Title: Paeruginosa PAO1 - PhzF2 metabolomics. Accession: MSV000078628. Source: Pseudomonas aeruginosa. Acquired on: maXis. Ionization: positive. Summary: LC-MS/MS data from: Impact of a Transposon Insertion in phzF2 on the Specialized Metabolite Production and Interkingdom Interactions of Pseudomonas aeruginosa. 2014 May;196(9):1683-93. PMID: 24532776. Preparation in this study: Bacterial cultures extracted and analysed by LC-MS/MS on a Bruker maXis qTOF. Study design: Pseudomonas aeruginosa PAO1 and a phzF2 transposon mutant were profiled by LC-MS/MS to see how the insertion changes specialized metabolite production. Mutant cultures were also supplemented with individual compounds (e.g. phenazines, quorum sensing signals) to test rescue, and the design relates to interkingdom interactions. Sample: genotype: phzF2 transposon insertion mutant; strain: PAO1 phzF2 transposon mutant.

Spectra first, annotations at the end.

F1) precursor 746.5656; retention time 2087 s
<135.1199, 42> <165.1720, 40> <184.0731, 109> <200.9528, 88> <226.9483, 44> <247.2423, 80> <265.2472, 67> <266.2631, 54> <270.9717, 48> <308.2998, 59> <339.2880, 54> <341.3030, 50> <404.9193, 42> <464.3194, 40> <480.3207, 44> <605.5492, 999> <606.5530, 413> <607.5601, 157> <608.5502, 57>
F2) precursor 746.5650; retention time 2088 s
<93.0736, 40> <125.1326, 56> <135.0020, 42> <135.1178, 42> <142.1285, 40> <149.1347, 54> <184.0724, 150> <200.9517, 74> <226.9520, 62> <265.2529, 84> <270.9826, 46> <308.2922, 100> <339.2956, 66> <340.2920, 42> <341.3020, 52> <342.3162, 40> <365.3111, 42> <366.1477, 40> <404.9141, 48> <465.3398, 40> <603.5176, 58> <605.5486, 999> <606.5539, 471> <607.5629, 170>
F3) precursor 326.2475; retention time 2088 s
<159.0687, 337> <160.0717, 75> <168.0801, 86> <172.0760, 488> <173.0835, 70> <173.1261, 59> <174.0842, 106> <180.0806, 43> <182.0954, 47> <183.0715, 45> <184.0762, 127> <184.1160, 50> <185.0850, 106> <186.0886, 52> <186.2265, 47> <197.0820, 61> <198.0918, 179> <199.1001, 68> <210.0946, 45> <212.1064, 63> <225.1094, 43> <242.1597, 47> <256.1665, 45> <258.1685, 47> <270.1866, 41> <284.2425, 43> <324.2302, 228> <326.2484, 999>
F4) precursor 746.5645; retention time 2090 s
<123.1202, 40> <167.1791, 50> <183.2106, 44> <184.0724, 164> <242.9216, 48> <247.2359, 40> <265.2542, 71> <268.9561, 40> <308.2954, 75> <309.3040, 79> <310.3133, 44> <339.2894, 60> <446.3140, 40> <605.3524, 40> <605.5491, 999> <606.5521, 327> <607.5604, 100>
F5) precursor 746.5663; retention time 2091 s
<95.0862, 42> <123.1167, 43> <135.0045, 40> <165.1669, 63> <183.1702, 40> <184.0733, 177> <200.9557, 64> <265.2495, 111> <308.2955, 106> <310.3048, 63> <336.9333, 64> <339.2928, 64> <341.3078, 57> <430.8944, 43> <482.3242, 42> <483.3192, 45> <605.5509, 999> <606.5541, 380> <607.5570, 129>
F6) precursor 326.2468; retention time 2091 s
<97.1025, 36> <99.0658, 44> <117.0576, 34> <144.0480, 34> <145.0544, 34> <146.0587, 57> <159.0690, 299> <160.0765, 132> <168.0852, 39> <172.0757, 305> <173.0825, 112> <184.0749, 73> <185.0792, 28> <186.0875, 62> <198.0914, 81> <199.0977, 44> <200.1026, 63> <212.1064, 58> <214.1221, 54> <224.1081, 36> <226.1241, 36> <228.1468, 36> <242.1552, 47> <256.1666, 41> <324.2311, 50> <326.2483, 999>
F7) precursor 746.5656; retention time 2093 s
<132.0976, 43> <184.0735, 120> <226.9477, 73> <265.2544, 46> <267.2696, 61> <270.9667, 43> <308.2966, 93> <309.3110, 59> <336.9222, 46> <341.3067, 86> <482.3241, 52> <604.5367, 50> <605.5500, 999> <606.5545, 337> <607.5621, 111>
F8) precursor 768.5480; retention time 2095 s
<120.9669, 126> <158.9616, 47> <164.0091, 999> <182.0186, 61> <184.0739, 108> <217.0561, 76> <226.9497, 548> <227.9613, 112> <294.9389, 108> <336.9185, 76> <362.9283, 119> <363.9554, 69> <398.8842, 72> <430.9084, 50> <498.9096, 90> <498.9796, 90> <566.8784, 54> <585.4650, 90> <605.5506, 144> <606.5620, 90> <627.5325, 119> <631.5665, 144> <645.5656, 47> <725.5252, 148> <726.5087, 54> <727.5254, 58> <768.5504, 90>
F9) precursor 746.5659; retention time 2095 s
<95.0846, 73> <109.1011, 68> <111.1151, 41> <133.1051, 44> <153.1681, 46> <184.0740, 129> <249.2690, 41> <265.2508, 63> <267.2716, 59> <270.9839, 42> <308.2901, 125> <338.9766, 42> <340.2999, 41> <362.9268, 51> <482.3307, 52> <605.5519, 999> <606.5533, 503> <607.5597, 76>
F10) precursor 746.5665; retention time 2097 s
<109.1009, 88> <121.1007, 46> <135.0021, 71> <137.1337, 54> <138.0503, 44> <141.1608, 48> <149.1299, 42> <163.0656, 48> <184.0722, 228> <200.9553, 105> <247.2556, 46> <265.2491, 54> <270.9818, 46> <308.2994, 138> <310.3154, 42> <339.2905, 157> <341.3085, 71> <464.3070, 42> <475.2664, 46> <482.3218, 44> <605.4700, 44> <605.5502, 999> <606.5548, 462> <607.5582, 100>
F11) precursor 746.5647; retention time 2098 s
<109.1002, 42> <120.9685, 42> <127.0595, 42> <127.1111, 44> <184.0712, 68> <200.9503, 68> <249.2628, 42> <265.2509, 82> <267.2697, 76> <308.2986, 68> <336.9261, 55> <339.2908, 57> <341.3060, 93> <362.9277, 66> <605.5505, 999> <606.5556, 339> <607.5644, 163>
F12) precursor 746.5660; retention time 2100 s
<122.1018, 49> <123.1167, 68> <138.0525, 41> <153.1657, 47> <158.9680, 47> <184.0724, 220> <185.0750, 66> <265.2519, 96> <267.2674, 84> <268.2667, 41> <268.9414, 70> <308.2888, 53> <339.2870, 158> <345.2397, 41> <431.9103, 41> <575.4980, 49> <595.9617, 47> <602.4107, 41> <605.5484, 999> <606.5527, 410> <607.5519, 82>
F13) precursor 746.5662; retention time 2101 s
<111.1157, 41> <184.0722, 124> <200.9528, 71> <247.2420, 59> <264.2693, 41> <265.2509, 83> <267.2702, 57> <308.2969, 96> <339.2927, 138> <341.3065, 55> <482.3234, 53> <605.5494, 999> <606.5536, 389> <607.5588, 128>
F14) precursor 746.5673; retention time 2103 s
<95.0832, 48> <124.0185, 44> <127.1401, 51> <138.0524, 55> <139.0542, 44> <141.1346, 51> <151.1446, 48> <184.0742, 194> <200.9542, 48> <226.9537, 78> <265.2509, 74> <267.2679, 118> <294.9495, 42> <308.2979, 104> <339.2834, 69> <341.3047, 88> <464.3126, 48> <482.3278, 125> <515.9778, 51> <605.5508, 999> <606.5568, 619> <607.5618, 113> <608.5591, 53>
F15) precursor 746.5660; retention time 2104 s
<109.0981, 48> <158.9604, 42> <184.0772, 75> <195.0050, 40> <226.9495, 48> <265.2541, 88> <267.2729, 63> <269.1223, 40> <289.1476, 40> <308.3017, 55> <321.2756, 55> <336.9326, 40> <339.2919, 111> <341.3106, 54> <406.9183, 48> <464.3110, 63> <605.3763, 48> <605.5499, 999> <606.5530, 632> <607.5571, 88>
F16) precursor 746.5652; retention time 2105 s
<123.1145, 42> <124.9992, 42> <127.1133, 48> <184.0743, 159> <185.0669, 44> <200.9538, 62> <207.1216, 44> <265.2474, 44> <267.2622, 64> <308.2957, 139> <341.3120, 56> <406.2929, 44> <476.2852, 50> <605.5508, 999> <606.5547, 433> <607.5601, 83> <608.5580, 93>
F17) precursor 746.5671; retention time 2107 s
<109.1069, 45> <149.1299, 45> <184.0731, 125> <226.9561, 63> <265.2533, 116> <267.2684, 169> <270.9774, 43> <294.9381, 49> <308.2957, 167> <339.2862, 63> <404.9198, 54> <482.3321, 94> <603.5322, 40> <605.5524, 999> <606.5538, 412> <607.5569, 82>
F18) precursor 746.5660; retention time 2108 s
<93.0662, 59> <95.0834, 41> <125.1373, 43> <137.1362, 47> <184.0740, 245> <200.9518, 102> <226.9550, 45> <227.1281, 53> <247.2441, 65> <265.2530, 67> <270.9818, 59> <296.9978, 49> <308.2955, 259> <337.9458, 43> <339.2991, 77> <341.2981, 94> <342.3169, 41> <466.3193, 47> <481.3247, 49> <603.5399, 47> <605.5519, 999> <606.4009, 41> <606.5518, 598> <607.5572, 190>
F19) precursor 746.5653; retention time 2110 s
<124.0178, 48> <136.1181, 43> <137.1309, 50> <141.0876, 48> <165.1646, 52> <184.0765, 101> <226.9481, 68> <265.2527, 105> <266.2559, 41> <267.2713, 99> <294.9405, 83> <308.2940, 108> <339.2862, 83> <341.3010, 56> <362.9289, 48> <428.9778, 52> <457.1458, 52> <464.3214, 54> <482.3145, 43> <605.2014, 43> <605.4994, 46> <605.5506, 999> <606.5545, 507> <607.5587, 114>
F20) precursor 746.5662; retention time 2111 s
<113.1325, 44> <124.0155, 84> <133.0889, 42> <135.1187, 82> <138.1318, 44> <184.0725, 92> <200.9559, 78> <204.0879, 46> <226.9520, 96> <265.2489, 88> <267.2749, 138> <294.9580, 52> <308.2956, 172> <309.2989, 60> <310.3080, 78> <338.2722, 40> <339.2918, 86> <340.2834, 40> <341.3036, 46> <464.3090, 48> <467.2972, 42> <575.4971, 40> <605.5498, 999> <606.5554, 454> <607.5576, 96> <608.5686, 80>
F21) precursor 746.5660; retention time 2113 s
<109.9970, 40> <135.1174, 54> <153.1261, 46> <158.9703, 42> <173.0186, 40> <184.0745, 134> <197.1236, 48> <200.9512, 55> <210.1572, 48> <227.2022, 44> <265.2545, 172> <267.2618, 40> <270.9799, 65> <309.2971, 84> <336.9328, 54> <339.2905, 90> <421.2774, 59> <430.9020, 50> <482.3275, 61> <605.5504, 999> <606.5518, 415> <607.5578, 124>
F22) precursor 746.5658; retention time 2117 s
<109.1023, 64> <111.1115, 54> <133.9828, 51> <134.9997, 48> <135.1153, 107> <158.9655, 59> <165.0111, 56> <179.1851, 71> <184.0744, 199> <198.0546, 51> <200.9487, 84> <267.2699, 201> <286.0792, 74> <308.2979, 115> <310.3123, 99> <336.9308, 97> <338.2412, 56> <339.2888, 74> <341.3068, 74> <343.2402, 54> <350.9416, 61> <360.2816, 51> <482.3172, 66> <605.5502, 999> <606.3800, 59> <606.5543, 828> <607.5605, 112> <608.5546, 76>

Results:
F1 (746.5656): Composition C41H81NO8P+; not identified further. Likely class: Glycerophospholipids. (p = 1.00).
Fragment ions: 184.0731 C5H15NO4P+ | 247.2423 C18H31+ | 339.2880 C21H39O3+ | 341.3030 C21H41O3+ | 605.5492 C39H73O4+
F2 (746.5650): Composition C41H81NO8P+; not identified further.
Fragment ions: 125.1326 C9H17+ | 135.1178 C10H15+ | 184.0724 C5H15NO4P+ | 265.2529 C18H33O+ | 308.2922 C20H38NO+ | 341.3020 C21H41O3+ | 342.3162 C24H40N+ | 605.5486 C39H73O4+
F3 (326.2475): C22H32NO+; most likely C22H31NO as [M+H]+. No structure assigned.
Fragment ions: 168.0801 C12H10N+ | 172.0760 C11H10NO+ | 182.0954 C13H12N+ | 184.0762 C12H10NO+ | 198.0918 C13H12NO+ | 212.1064 C14H14NO+ | 270.1866 C18H24NO+ (C4H8 lost) | 326.2484 C22H32NO+ precursor
Structure candidates for C22H31NO [M+H]+, most likely first: 30% 2-[(E)-tridec-4-enyl]-1H-quinolin-4-one, CCCCCCCCC=CCCCc1cc(=O)c2ccccc2[nH]1 | 70% not listed
F4 (746.5645): Composition C41H81NO8P+; not identified further. (p = 1.00).
Fragment ions: 167.1791 C12H23+ | 183.2106 C13H27+ | 184.0724 C5H15NO4P+ | 265.2542 C18H33O+ | 308.2954 C20H38NO+ | 310.3133 C20H40NO+ | 339.2894 C21H39O3+ | 605.5491 C39H73O4+
F5 (746.5663): Composition C41H81NO8P+; not identified further. (p = 1.00).
Fragment ions: 95.0862 C7H11+ | 123.1167 C9H15+ | 184.0733 C5H15NO4P+ | 308.2955 C20H38NO+ | 482.3242 C23H49NO7P+ | 605.5509 C39H73O4+
F6 (326.2468): C22H32NO+; most likely C22H31NO as [M+H]+. No structure assigned. (p = 0.93).
Fragment ions: 97.1025 C7H13+ | 146.0587 C9H8NO+ | 160.0765 C10H10NO+ | 172.0757 C11H10NO+ | 184.0749 C12H10NO+ | 198.0914 C13H12NO+ | 212.1064 C14H14NO+ | 214.1221 C14H16NO+ | 226.1241 C15H16NO+ | 242.1552 C16H20NO+ (C6H12 lost) | 326.2483 C22H32NO+ precursor
Structure candidates for C22H31NO [M+H]+, most likely first: 30% 2-[(E)-tridec-4-enyl]-1H-quinolin-4-one, CCCCCCCCC=CCCCc1cc(=O)c2ccccc2[nH]1 | 70% not listed
F7 (746.5656): Composition C41H81NO8P+; not identified further.
Fragment ions: 184.0735 C5H15NO4P+ | 265.2544 C18H33O+ | 267.2696 C18H35O+ | 308.2966 C20H38NO+ | 341.3067 C21H41O3+ | 482.3241 C23H49NO7P+ | 605.5500 C39H73O4+
F8 (768.5480): Composition C41H80NNaO8P+; not identified further. Likely class: Glycerophospholipids. Another ion of the same compound would help confirm this. (p = 0.92).
Fragment ions: 164.0091 C2H8NNaO4P+ | 182.0186 C2H10NNaO5P+ | 627.5325 C39H72NaO4+ | 631.5665 C39H76NaO4+ | 726.5087 C38H74NNaO8P+ (C3H6 lost) | 768.5504 C41H80NNaO8P+ precursor
F9 (746.5659): Composition C41H81NO8P+; not identified further. Likely class: Glycerophospholipids.
Fragment ions: 95.0846 C7H11+ | 109.1011 C8H13+ | 184.0740 C5H15NO4P+ | 265.2508 C18H33O+ | 340.2999 C24H38N+ | 605.5519 C39H73O4+ | 606.5533 C35H77NO4P+
F10 (746.5665): Composition C41H81NO8P+; not identified further. (p = 1.00).
Fragment ions: 109.1009 C8H13+ | 121.1007 C9H13+ | 137.1337 C10H17+ | 184.0722 C5H15NO4P+ | 339.2905 C21H39O3+ | 482.3218 C23H49NO7P+ | 605.5502 C39H73O4+
F11 (746.5647): Composition C41H81NO8P+; not identified further.
Fragment ions: 109.1002 C8H13+ | 120.9685 C2H2O4P+ | 127.1111 C8H15O+ | 265.2509 C18H33O+ | 267.2697 C18H35O+ | 339.2908 C21H39O3+ | 341.3060 C21H41O3+ | 605.5505 C39H73O4+
F12 (746.5660): Composition C41H81NO8P+; not identified further. (p = 1.00).
Fragment ions: 123.1167 C9H15+ | 158.9680 CH4O7P+ | 184.0724 C5H15NO4P+ | 265.2519 C18H33O+ | 267.2674 C18H35O+ | 339.2870 C21H39O3+ | 345.2397 C22H33O3+ | 575.4980 C37H67O4+ | 605.5484 C39H73O4+
F13 (746.5662): Composition C41H81NO8P+; not identified further. (p = 1.00).
Fragment ions: 111.1157 C8H15+ | 184.0722 C5H15NO4P+ | 247.2420 C18H31+ | 264.2693 C18H34N+ | 265.2509 C18H33O+ | 267.2702 C18H35O+ | 308.2969 C20H38NO+ | 341.3065 C21H41O3+ | 482.3234 C23H49NO7P+ | 605.5494 C39H73O4+
F14 (746.5673): Composition C41H81NO8P+; not identified further. (p = 1.00).
Fragment ions: 139.0542 C11H7+ | 265.2509 C18H33O+ | 267.2679 C18H35O+ | 308.2979 C20H38NO+ | 341.3047 C21H41O3+ | 464.3126 C23H47NO6P+ | 482.3278 C23H49NO7P+ | 605.5508 C39H73O4+ | 606.5568 C35H77NO4P+
F15 (746.5660): Composition C41H81NO8P+; not identified further. (p = 1.00).
Fragment ions: 184.0772 C12H10NO+ | 195.0050 C5H8O6P+ | 265.2541 C18H33O+ | 464.3110 C23H47NO6P+ | 605.5499 C39H73O4+
F16 (746.5652): Composition C41H81NO8P+; not identified further. Likely class: Glycerophospholipids.
Fragment ions: 124.9992 C2H6O4P+ | 127.1133 C8H15O+ | 207.1216 C9H19O5+ | 308.2957 C20H38NO+ | 605.5508 C39H73O4+
F17 (746.5671): Composition C41H81NO8P+; not identified further. Likely class: Glycerophospholipids.
Fragment ions: 184.0731 C5H15NO4P+ | 265.2533 C18H33O+ | 267.2684 C18H35O+ | 308.2957 C20H38NO+ | 605.5524 C39H73O4+
F18 (746.5660): Composition C41H81NO8P+; not identified further.
Fragment ions: 227.1281 C12H19O4+ | 247.2441 C18H31+ | 265.2530 C18H33O+ | 308.2955 C20H38NO+ | 342.3169 C24H40N+ | 481.3247 C24H50O7P+ | 603.5399 C39H71O4+ | 605.5519 C39H73O4+
F19 (746.5653): Composition C41H81NO8P+; not identified further.
Fragment ions: 165.1646 C12H21+ | 184.0765 C12H10NO+ | 265.2527 C18H33O+ | 308.2940 C20H38NO+ | 605.5506 C39H73O4+ | 606.5545 C35H77NO4P+
F20 (746.5662): Composition C41H81NO8P+; not identified further. Likely class: Glycerophospholipids.
Fragment ions: 113.1325 C8H17+ | 124.0155 C2H7NO3P+ | 184.0725 C5H15NO4P+ | 204.0879 C8H14NO5+ | 308.2956 C20H38NO+ | 310.3080 C20H40NO+ | 338.2722 C20H36NO3+ | 339.2918 C21H39O3+ | 340.2834 C20H38NO3+ | 341.3036 C21H41O3+ | 605.5498 C39H73O4+
F21 (746.5660): Composition C41H81NO8P+; not identified further. Likely class: Glycerophospholipids.
Fragment ions: 135.1174 C10H15+ | 153.1261 C10H17O+ | 158.9703 CH4O7P+ | 227.2022 C14H27O2+ | 265.2545 C18H33O+ | 339.2905 C21H39O3+ | 482.3275 C23H49NO7P+ | 605.5504 C39H73O4+
F22 (746.5658): Composition C41H81NO8P+; not identified further. Likely class: Glycerophospholipids. (p = 1.00).
Fragment ions: 109.1023 C8H13+ | 267.2699 C18H35O+ | 308.2979 C20H38NO+ | 310.3123 C20H40NO+ | 339.2888 C21H39O3+ | 341.3068 C21H41O3+ | 605.5502 C39H73O4+ | 606.5543 C35H77NO4P+
